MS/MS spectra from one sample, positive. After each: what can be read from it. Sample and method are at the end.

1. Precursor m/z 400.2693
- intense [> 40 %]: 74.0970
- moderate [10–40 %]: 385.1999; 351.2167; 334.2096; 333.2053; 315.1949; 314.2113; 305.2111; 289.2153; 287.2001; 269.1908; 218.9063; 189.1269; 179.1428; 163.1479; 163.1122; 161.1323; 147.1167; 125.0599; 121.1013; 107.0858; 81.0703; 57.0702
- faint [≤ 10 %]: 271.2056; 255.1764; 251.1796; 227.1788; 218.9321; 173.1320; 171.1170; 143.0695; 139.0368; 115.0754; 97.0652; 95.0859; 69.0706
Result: The ion is C21H38NO6+. Retention 6.8 min.
Fragment ions: m/z 57.0702 C4H9+ | m/z 69.0706 C5H9+ | m/z 81.0703 C6H9+ | m/z 95.0859 C7H11+ | m/z 97.0652 C6H9O+ | m/z 107.0858 C8H11+ | m/z 115.0754 C6H11O2+ | m/z 125.0599 C7H9O2+ | m/z 147.1167 C11H15+ | m/z 161.1323 C12H17+ | m/z 163.1122 C11H15O+ | m/z 163.1479 C12H19+ | m/z 171.1170 C13H15+ | m/z 173.1320 C13H17+ | m/z 179.1428 C12H19O+ | m/z 189.1269 C13H17O+ | m/z 251.1796 C19H23+ | m/z 269.1908 C19H25O+ | m/z 271.2056 C19H27O+ | m/z 305.2111 C19H29O3+ (C2H9NO3 lost) | m/z 314.2113 C20H28NO2+ (CH10O4 lost) | m/z 351.2167 C20H31O5+ (CH7NO lost)

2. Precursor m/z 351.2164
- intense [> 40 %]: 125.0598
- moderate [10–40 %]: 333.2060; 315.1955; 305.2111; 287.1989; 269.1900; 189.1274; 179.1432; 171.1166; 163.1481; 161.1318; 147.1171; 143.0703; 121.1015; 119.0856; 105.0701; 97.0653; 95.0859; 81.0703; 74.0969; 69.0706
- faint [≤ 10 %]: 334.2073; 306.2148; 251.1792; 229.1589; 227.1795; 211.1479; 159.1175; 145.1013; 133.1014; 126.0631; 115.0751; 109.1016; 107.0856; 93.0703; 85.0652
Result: The ion is C20H31O5+. Retention 6.8 min.
Fragment ions: m/z 69.0706 C5H9+ | m/z 81.0703 C6H9+ | m/z 85.0652 C5H9O+ | m/z 93.0703 C7H9+ | m/z 95.0859 C7H11+ | m/z 97.0653 C6H9O+ | m/z 105.0701 C8H9+ | m/z 107.0856 C8H11+ | m/z 109.1016 C8H13+ | m/z 115.0751 C6H11O2+ | m/z 119.0856 C9H11+ | m/z 125.0598 C7H9O2+ | m/z 143.0703 C7H11O3+ | m/z 145.1013 C11H13+ | m/z 147.1171 C11H15+ | m/z 159.1175 C12H15+ | m/z 163.1481 C12H19+ | m/z 171.1166 C13H15+ | m/z 179.1432 C12H19O+ | m/z 189.1274 C13H17O+ | m/z 227.1795 C17H23+ | m/z 229.1589 C16H21O+ | m/z 251.1792 C19H23+ | m/z 269.1900 C19H25O+ (CH6O4 lost) | m/z 305.2111 C19H29O3+ (CH2O2 lost) | m/z 315.1955 C20H27O3+ (2 H2O lost) | m/z 333.2060 C20H29O4+ (H2O lost)

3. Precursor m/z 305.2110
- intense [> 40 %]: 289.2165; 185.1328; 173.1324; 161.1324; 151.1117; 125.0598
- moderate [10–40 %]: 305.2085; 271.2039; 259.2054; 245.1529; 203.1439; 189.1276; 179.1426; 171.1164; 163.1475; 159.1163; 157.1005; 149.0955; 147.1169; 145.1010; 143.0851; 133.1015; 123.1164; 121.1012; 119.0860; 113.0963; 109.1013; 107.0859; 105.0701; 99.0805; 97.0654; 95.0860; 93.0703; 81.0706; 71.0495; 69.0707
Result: The ion is C19H29O3+. Retention 6.8 min.
Fragment ions: m/z 69.0707 C5H9+ | m/z 71.0495 C4H7O+ | m/z 81.0706 C6H9+ | m/z 93.0703 C7H9+ | m/z 95.0860 C7H11+ | m/z 97.0654 C6H9O+ | m/z 99.0805 C6H11O+ | m/z 105.0701 C8H9+ | m/z 107.0859 C8H11+ | m/z 109.1013 C8H13+ | m/z 113.0963 C7H13O+ | m/z 119.0860 C9H11+ | m/z 123.1164 C9H15+ | m/z 125.0598 C7H9O2+ | m/z 143.0851 C11H11+ | m/z 145.1010 C11H13+ | m/z 147.1169 C11H15+ | m/z 149.0955 C10H13O+ | m/z 151.1117 C10H15O+ | m/z 159.1163 C12H15+ | m/z 161.1324 C12H17+ | m/z 163.1475 C12H19+ | m/z 171.1164 C13H15+ | m/z 173.1324 C13H17+ | m/z 179.1426 C12H19O+ | m/z 185.1328 C14H17+ | m/z 189.1276 C13H17O+ | m/z 203.1439 C14H19O+ | m/z 259.2054 C18H27O+ (CH2O2 lost) | m/z 305.2085 C19H29O3+ precursor

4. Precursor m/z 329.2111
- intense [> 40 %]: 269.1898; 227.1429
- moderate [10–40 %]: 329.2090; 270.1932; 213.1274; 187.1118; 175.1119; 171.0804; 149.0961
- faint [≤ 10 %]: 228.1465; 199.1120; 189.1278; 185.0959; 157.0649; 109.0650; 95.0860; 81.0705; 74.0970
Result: The ion is C21H29O3+. Retention 6.8 min.
Fragment ions: m/z 81.0705 C6H9+ | m/z 95.0860 C7H11+ | m/z 109.0650 C7H9O+ | m/z 149.0961 C10H13O+ | m/z 157.0649 C11H9O+ | m/z 171.0804 C12H11O+ | m/z 175.1119 C12H15O+ | m/z 185.0959 C13H13O+ | m/z 187.1118 C13H15O+ | m/z 189.1278 C13H17O+ | m/z 199.1120 C14H15O+ | m/z 213.1274 C15H17O+ | m/z 227.1429 C16H19O+ | m/z 269.1898 C19H25O+ (C2H4O2 lost) | m/z 329.2090 C21H29O3+ precursor

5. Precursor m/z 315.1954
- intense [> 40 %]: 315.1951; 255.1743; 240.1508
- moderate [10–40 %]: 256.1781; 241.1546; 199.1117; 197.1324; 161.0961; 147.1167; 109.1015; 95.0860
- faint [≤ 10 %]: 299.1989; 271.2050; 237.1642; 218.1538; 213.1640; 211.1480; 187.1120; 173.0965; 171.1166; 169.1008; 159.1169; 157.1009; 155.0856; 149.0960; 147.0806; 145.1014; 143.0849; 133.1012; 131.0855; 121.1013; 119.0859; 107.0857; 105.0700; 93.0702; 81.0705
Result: The ion is C20H27O3+. Retention 6.9 min.
Fragment ions: m/z 81.0705 C6H9+ | m/z 93.0702 C7H9+ | m/z 95.0860 C7H11+ | m/z 105.0700 C8H9+ | m/z 107.0857 C8H11+ | m/z 109.1015 C8H13+ | m/z 119.0859 C9H11+ | m/z 131.0855 C10H11+ | m/z 143.0849 C11H11+ | m/z 145.1014 C11H13+ | m/z 147.0806 C10H11O+ | m/z 147.1167 C11H15+ | m/z 149.0960 C10H13O+ | m/z 155.0856 C12H11+ | m/z 157.1009 C12H13+ | m/z 159.1169 C12H15+ | m/z 161.0961 C11H13O+ | m/z 169.1008 C13H13+ | m/z 171.1166 C13H15+ | m/z 173.0965 C12H13O+ | m/z 187.1120 C13H15O+ | m/z 197.1324 C15H17+ | m/z 199.1117 C14H15O+ | m/z 211.1480 C16H19+ | m/z 213.1640 C16H21+ | m/z 237.1642 C18H21+ (C2H6O3 lost) | m/z 240.1508 C17H20O+• | m/z 255.1743 C18H23O+ (C2H4O2 lost) | m/z 315.1951 C20H27O3+ precursor

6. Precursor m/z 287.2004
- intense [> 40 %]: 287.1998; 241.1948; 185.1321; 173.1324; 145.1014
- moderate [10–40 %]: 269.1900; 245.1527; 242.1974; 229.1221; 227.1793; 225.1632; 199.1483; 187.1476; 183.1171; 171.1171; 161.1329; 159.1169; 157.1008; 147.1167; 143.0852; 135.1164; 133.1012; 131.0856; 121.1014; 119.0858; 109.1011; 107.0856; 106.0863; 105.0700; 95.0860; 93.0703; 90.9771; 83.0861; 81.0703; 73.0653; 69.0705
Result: The ion is C19H27O2+. Retention 6.9 min.
Fragment ions: m/z 69.0705 C5H9+ | m/z 73.0653 C4H9O+ | m/z 81.0703 C6H9+ | m/z 83.0861 C6H11+ | m/z 93.0703 C7H9+ | m/z 95.0860 C7H11+ | m/z 105.0700 C8H9+ | m/z 107.0856 C8H11+ | m/z 109.1011 C8H13+ | m/z 119.0858 C9H11+ | m/z 131.0856 C10H11+ | m/z 135.1164 C10H15+ | m/z 143.0852 C11H11+ | m/z 145.1014 C11H13+ | m/z 147.1167 C11H15+ | m/z 157.1008 C12H13+ | m/z 159.1169 C12H15+ | m/z 161.1329 C12H17+ | m/z 171.1171 C13H15+ | m/z 173.1324 C13H17+ | m/z 183.1171 C14H15+ | m/z 185.1321 C14H17+ | m/z 187.1476 C14H19+ | m/z 199.1483 C15H19+ (C4H8O2 lost) | m/z 227.1793 C17H23+ (C2H4O2 lost) | m/z 229.1221 C15H17O2+ (C4H10 lost) | m/z 241.1948 C18H25+ (CH2O2 lost) | m/z 269.1900 C19H25O+ (H2O lost) | m/z 287.1998 C19H27O2+ precursor

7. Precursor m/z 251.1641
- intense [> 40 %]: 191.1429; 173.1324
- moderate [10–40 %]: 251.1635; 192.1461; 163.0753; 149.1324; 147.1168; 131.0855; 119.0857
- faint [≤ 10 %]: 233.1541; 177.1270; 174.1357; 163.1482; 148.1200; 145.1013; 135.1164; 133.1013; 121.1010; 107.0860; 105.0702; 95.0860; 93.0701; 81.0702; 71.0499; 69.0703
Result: Ion C15H23O3+, likely [M+H]+ of C15H22O3; structure open. Retention 6.9 min.
Fragment ions: m/z 69.0703 C5H9+ | m/z 71.0499 C4H7O+ | m/z 81.0702 C6H9+ | m/z 93.0701 C7H9+ | m/z 95.0860 C7H11+ | m/z 105.0702 C8H9+ | m/z 107.0860 C8H11+ | m/z 119.0857 C9H11+ | m/z 131.0855 C10H11+ | m/z 135.1164 C10H15+ | m/z 145.1013 C11H13+ | m/z 147.1168 C11H15+ | m/z 149.1324 C11H17+ | m/z 163.0753 C10H11O2+ (C5H12O lost) | m/z 163.1482 C12H19+ (C3H4O3 lost) | m/z 173.1324 C13H17+ (C2H6O3 lost) | m/z 177.1270 C12H17O+ (C3H6O2 lost) | m/z 191.1429 C13H19O+ (C2H4O2 lost) | m/z 233.1541 C15H21O2+ (H2O lost) | m/z 251.1635 C15H23O3+ precursor
Candidates for C15H22O3 [M+H]+, with the chance of each: COC(=O)C12CC1(C)C1CC(C)(C)CC1CC2=O, p=7% | COC(=O)C1(C)CC2C(=O)CC3(CCCCC23)C1, p=3% | not listed, p=90%

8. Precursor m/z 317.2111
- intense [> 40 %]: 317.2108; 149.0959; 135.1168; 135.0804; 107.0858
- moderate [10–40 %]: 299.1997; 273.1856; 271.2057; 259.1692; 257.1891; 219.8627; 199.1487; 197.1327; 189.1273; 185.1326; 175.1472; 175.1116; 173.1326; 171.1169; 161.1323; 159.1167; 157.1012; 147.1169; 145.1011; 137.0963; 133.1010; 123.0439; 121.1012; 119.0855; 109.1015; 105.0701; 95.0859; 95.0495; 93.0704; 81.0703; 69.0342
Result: The ion is C20H29O3+. Retention 6.9 min.
Fragment ions: m/z 69.0342 C4H5O+ | m/z 81.0703 C6H9+ | m/z 93.0704 C7H9+ | m/z 95.0495 C6H7O+ | m/z 95.0859 C7H11+ | m/z 105.0701 C8H9+ | m/z 107.0858 C8H11+ | m/z 109.1015 C8H13+ | m/z 119.0855 C9H11+ | m/z 123.0439 C7H7O2+ | m/z 135.0804 C9H11O+ | m/z 135.1168 C10H15+ | m/z 137.0963 C9H13O+ | m/z 145.1011 C11H13+ | m/z 147.1169 C11H15+ | m/z 149.0959 C10H13O+ | m/z 157.1012 C12H13+ | m/z 159.1167 C12H15+ | m/z 161.1323 C12H17+ | m/z 171.1169 C13H15+ | m/z 173.1326 C13H17+ | m/z 175.1116 C12H15O+ | m/z 185.1326 C14H17+ | m/z 189.1273 C13H17O+ | m/z 197.1327 C15H17+ | m/z 199.1487 C15H19+ | m/z 259.1692 C17H23O2+ (C3H6O lost) | m/z 271.2057 C19H27O+ (CH2O2 lost) | m/z 273.1856 C18H25O2+ (C2H4O lost) | m/z 317.2108 C20H29O3+ precursor

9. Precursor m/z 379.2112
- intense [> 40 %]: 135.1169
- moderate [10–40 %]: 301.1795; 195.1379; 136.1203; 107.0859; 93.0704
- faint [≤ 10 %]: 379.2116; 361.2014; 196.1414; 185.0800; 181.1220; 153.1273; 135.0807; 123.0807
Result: Ion C21H31O6+, likely [M+H]+ of C21H30O6; structure open. Retention 7.0 min.
Fragment ions: m/z 93.0704 C7H9+ | m/z 107.0859 C8H11+ | m/z 123.0807 C8H11O+ | m/z 135.0807 C9H11O+ | m/z 135.1169 C10H15+ | m/z 153.1273 C10H17O+ | m/z 181.1220 C11H17O2+ | m/z 195.1379 C12H19O2+ | m/z 301.1795 C19H25O3+ (C2H6O3 lost) | m/z 361.2014 C21H29O5+ (H2O lost) | m/z 379.2116 C21H31O6+ precursor

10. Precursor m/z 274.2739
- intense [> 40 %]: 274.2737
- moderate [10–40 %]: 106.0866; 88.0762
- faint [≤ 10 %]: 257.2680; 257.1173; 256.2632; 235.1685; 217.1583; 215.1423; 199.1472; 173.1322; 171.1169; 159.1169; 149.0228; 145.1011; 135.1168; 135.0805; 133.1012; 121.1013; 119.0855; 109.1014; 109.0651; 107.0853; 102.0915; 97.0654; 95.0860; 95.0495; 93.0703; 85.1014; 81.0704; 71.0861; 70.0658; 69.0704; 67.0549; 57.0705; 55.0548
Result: The ion is C16H36NO2+. Retention 7.0 min.
Fragment ions: m/z 55.0548 C4H7+ | m/z 57.0705 C4H9+ | m/z 67.0549 C5H7+ | m/z 69.0704 C5H9+ | m/z 71.0861 C5H11+ | m/z 81.0704 C6H9+ | m/z 85.1014 C6H13+ | m/z 93.0703 C7H9+ | m/z 95.0860 C7H11+ | m/z 97.0654 C6H9O+ | m/z 107.0853 C8H11+ | m/z 109.1014 C8H13+ | m/z 135.1168 C10H15+ | m/z 256.2632 C16H34NO+ (H2O lost) | m/z 274.2737 C16H36NO2+ precursor

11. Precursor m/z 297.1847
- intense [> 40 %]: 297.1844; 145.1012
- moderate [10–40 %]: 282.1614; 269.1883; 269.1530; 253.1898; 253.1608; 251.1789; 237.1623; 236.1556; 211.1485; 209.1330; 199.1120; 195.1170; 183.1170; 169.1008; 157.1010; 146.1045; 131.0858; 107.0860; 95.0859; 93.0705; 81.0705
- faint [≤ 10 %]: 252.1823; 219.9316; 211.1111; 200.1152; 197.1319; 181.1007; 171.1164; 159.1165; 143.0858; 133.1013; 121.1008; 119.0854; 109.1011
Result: The ion is C20H25O2+. Class: Prenol lipids. Retention 7.0 min.
Fragment ions: m/z 81.0705 C6H9+ | m/z 93.0705 C7H9+ | m/z 95.0859 C7H11+ | m/z 107.0860 C8H11+ | m/z 109.1011 C8H13+ | m/z 119.0854 C9H11+ | m/z 131.0858 C10H11+ | m/z 143.0858 C11H11+ | m/z 145.1012 C11H13+ | m/z 157.1010 C12H13+ | m/z 159.1165 C12H15+ | m/z 169.1008 C13H13+ | m/z 171.1164 C13H15+ | m/z 181.1007 C14H13+ | m/z 183.1170 C14H15+ | m/z 195.1170 C15H15+ | m/z 197.1319 C15H17+ | m/z 199.1120 C14H15O+ (C6H10O lost) | m/z 209.1330 C16H17+ (C4H8O2 lost) | m/z 211.1485 C16H19+ (C4H6O2 lost) | m/z 236.1556 C18H20+• | m/z 282.1614 C19H22O2+• | m/z 297.1844 C20H25O2+ precursor

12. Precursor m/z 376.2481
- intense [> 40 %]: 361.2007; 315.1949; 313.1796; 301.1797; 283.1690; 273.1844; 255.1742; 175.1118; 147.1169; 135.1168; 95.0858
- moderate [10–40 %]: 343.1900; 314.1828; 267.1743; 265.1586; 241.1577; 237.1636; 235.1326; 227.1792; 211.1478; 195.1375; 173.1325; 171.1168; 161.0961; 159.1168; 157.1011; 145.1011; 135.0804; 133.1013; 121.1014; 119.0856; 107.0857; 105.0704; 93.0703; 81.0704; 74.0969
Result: The ion is C22H34NO4+. Retention 7.0 min.
Fragment ions: m/z 81.0704 C6H9+ | m/z 93.0703 C7H9+ | m/z 95.0858 C7H11+ | m/z 105.0704 C8H9+ | m/z 107.0857 C8H11+ | m/z 119.0856 C9H11+ | m/z 135.0804 C9H11O+ | m/z 135.1168 C10H15+ | m/z 145.1011 C11H13+ | m/z 147.1169 C11H15+ | m/z 157.1011 C12H13+ | m/z 159.1168 C12H15+ | m/z 161.0961 C11H13O+ | m/z 171.1168 C13H15+ | m/z 173.1325 C13H17+ | m/z 175.1118 C12H15O+ | m/z 195.1375 C12H19O2+ | m/z 211.1478 C16H19+ | m/z 227.1792 C17H23+ | m/z 235.1326 C14H19O3+ | m/z 255.1742 C18H23O+ | m/z 265.1586 C19H21O+ | m/z 267.1743 C19H23O+ | m/z 283.1690 C19H23O2+ (C3H11NO2 lost) | m/z 301.1797 C19H25O3+ (C3H9NO lost) | m/z 313.1796 C20H25O3+ (C2H9NO lost)

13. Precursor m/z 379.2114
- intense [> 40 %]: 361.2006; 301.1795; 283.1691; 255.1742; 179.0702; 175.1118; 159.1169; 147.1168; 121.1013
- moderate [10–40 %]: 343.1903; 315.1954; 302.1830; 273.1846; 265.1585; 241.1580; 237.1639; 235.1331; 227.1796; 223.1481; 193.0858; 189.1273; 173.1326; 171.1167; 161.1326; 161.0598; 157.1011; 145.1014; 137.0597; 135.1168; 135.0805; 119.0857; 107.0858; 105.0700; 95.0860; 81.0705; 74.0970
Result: Ion C21H31O6+, likely [M+H]+ of C21H30O6; structure open. Retention 7.1 min.
Fragment ions: m/z 81.0705 C6H9+ | m/z 95.0860 C7H11+ | m/z 105.0700 C8H9+ | m/z 107.0858 C8H11+ | m/z 119.0857 C9H11+ | m/z 135.0805 C9H11O+ | m/z 135.1168 C10H15+ | m/z 137.0597 C8H9O2+ | m/z 145.1014 C11H13+ | m/z 147.1168 C11H15+ | m/z 157.1011 C12H13+ | m/z 159.1169 C12H15+ | m/z 161.0598 C10H9O2+ | m/z 161.1326 C12H17+ | m/z 171.1167 C13H15+ | m/z 173.1326 C13H17+ | m/z 175.1118 C12H15O+ | m/z 179.0702 C10H11O3+ | m/z 189.1273 C13H17O+ | m/z 193.0858 C11H13O3+ | m/z 227.1796 C17H23+ | m/z 235.1331 C14H19O3+ | m/z 237.1639 C18H21+ | m/z 255.1742 C18H23O+ | m/z 265.1585 C19H21O+ | m/z 273.1846 C18H25O2+ | m/z 283.1691 C19H23O2+ (C2H8O4 lost) | m/z 301.1795 C19H25O3+ (C2H6O3 lost) | m/z 315.1954 C20H27O3+ (CH2O2 + H2O lost) | m/z 343.1903 C21H27O4+ (2 H2O lost)

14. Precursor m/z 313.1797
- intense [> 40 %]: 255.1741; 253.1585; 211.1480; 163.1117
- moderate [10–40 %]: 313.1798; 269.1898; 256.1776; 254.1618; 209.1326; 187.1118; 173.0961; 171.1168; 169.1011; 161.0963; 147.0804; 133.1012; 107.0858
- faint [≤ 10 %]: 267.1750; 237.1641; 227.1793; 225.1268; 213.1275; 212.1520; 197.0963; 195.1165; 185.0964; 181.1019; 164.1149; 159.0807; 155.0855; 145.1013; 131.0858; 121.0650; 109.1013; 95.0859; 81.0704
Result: The ion is C20H25O3+. Retention 7.1 min.
Fragment ions: m/z 81.0704 C6H9+ | m/z 95.0859 C7H11+ | m/z 107.0858 C8H11+ | m/z 109.1013 C8H13+ | m/z 121.0650 C8H9O+ | m/z 131.0858 C10H11+ | m/z 145.1013 C11H13+ | m/z 147.0804 C10H11O+ | m/z 155.0855 C12H11+ | m/z 159.0807 C11H11O+ | m/z 161.0963 C11H13O+ | m/z 163.1117 C11H15O+ | m/z 169.1011 C13H13+ | m/z 171.1168 C13H15+ | m/z 173.0961 C12H13O+ | m/z 181.1019 C14H13+ | m/z 185.0964 C13H13O+ | m/z 187.1118 C13H15O+ | m/z 195.1165 C15H15+ | m/z 197.0963 C14H13O+ | m/z 209.1326 C16H17+ | m/z 211.1480 C16H19+ | m/z 213.1275 C15H17O+ | m/z 227.1793 C17H23+ (C3H2O3 lost) | m/z 237.1641 C18H21+ (C2H4O3 lost) | m/z 253.1585 C18H21O+ (C2H4O2 lost) | m/z 255.1741 C18H23O+ (C2H2O2 lost) | m/z 267.1750 C19H23O+ (CH2O2 lost) | m/z 269.1898 C19H25O+ (CO2 lost) | m/z 313.1798 C20H25O3+ precursor

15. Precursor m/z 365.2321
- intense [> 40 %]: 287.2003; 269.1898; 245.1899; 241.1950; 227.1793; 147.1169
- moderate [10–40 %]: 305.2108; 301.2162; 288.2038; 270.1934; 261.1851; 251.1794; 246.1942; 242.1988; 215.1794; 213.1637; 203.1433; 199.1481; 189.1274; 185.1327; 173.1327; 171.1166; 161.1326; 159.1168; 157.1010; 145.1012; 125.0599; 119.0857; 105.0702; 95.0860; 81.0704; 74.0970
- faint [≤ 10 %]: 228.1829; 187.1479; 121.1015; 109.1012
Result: Ion C21H33O5+, likely [M+H]+ of C21H32O5; structure open. Retention 7.1 min.
Fragment ions: m/z 81.0704 C6H9+ | m/z 95.0860 C7H11+ | m/z 105.0702 C8H9+ | m/z 109.1012 C8H13+ | m/z 119.0857 C9H11+ | m/z 125.0599 C7H9O2+ | m/z 145.1012 C11H13+ | m/z 147.1169 C11H15+ | m/z 157.1010 C12H13+ | m/z 159.1168 C12H15+ | m/z 161.1326 C12H17+ | m/z 171.1166 C13H15+ | m/z 173.1327 C13H17+ | m/z 185.1327 C14H17+ | m/z 187.1479 C14H19+ | m/z 189.1274 C13H17O+ | m/z 199.1481 C15H19+ | m/z 203.1433 C14H19O+ | m/z 213.1637 C16H21+ | m/z 215.1794 C16H23+ | m/z 227.1793 C17H23+ | m/z 241.1950 C18H25+ | m/z 245.1899 C17H25O+ | m/z 251.1794 C19H23+ | m/z 261.1851 C17H25O2+ | m/z 269.1898 C19H25O+ (C2H8O4 lost) | m/z 287.2003 C19H27O2+ (C2H6O3 lost) | m/z 301.2162 C20H29O2+ (CH2O2 + H2O lost) | m/z 305.2108 C19H29O3+ (C2H4O2 lost)

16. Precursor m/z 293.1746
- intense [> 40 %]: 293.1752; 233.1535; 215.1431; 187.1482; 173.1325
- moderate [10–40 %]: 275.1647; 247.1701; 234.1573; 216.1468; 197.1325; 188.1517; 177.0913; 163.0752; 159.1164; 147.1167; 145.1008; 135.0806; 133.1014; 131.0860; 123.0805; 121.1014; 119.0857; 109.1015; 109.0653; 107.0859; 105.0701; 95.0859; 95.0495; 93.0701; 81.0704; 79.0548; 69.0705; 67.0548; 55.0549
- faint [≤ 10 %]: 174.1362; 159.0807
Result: Ion C17H25O4+, likely [M+H]+ of C17H24O4; structure open. Retention 7.1 min.
Fragment ions: m/z 55.0549 C4H7+ | m/z 67.0548 C5H7+ | m/z 69.0705 C5H9+ | m/z 79.0548 C6H7+ | m/z 81.0704 C6H9+ | m/z 93.0701 C7H9+ | m/z 95.0495 C6H7O+ | m/z 95.0859 C7H11+ | m/z 105.0701 C8H9+ | m/z 107.0859 C8H11+ | m/z 109.0653 C7H9O+ | m/z 109.1015 C8H13+ | m/z 119.0857 C9H11+ | m/z 123.0805 C8H11O+ | m/z 131.0860 C10H11+ | m/z 135.0806 C9H11O+ | m/z 145.1008 C11H13+ | m/z 147.1167 C11H15+ | m/z 159.0807 C11H11O+ | m/z 159.1164 C12H15+ | m/z 163.0752 C10H11O2+ | m/z 173.1325 C13H17+ | m/z 177.0913 C11H13O2+ | m/z 187.1482 C14H19+ | m/z 197.1325 C15H17+ (C2H8O4 lost) | m/z 215.1431 C15H19O+ (C2H6O3 lost) | m/z 233.1535 C15H21O2+ (C2H4O2 lost) | m/z 247.1701 C16H23O2+ (CH2O2 lost) | m/z 275.1647 C17H23O3+ (H2O lost) | m/z 293.1752 C17H25O4+ precursor
Candidates for C17H24O4 [M+H]+, with the chance of each: COC(=O)C1(C)CCCC2(C)C3=C(CCC12)COC(=O)C3, p=33% | CC1CC2OC(=O)C3(C)CCCC(C)(C23)C12CCC(=O)O2, p=3% | not listed, p=64%

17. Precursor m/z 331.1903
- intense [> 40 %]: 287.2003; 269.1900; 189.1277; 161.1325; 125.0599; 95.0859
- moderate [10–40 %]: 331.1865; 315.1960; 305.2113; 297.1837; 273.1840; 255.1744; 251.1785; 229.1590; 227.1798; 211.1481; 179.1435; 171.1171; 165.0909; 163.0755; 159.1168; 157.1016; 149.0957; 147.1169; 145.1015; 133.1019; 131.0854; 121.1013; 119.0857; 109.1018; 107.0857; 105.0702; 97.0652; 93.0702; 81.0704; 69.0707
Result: The ion is C20H27O4+. Retention 7.1 min.
Fragment ions: m/z 69.0707 C5H9+ | m/z 81.0704 C6H9+ | m/z 93.0702 C7H9+ | m/z 95.0859 C7H11+ | m/z 97.0652 C6H9O+ | m/z 105.0702 C8H9+ | m/z 107.0857 C8H11+ | m/z 109.1018 C8H13+ | m/z 119.0857 C9H11+ | m/z 125.0599 C7H9O2+ | m/z 131.0854 C10H11+ | m/z 145.1015 C11H13+ | m/z 147.1169 C11H15+ | m/z 149.0957 C10H13O+ | m/z 157.1016 C12H13+ | m/z 159.1168 C12H15+ | m/z 161.1325 C12H17+ | m/z 163.0755 C10H11O2+ | m/z 165.0909 C10H13O2+ | m/z 171.1171 C13H15+ | m/z 179.1435 C12H19O+ | m/z 189.1277 C13H17O+ | m/z 211.1481 C16H19+ | m/z 227.1798 C17H23+ | m/z 229.1590 C16H21O+ | m/z 255.1744 C18H23O+ (C2H4O3 lost) | m/z 269.1900 C19H25O+ (CH2O3 lost) | m/z 287.2003 C19H27O2+ (CO2 lost)

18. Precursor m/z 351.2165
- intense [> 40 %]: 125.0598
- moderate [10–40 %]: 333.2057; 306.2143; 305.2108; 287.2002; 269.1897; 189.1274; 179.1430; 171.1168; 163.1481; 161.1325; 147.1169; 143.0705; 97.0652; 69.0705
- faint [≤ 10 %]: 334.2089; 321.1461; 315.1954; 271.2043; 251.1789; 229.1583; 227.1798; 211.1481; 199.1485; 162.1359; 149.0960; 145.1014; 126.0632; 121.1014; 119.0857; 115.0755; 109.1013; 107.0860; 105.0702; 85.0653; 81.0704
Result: Ion C20H31O5+, likely [M+H]+ of C20H30O5; structure open. Retention 7.1 min.
Fragment ions: m/z 69.0705 C5H9+ | m/z 81.0704 C6H9+ | m/z 85.0653 C5H9O+ | m/z 97.0652 C6H9O+ | m/z 105.0702 C8H9+ | m/z 107.0860 C8H11+ | m/z 109.1013 C8H13+ | m/z 115.0755 C6H11O2+ | m/z 119.0857 C9H11+ | m/z 125.0598 C7H9O2+ | m/z 143.0705 C7H11O3+ | m/z 145.1014 C11H13+ | m/z 147.1169 C11H15+ | m/z 149.0960 C10H13O+ | m/z 161.1325 C12H17+ | m/z 163.1481 C12H19+ | m/z 171.1168 C13H15+ | m/z 179.1430 C12H19O+ | m/z 189.1274 C13H17O+ | m/z 199.1485 C15H19+ | m/z 227.1798 C17H23+ | m/z 229.1583 C16H21O+ | m/z 269.1897 C19H25O+ (CH6O4 lost) | m/z 287.2002 C19H27O2+ (CH2O2 + H2O lost) | m/z 305.2108 C19H29O3+ (CH2O2 lost) | m/z 315.1954 C20H27O3+ (2 H2O lost)

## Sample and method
Source given for the study: environmental samples
MS platform: Q Exactive HF
Preparation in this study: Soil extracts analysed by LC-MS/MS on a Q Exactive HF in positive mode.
Setting: forest
Method: positive mode LC-MS/MS, Q Exactive HF
Material: forest soil
Study: Tuebingen Forest Soil Meta-Metabolome
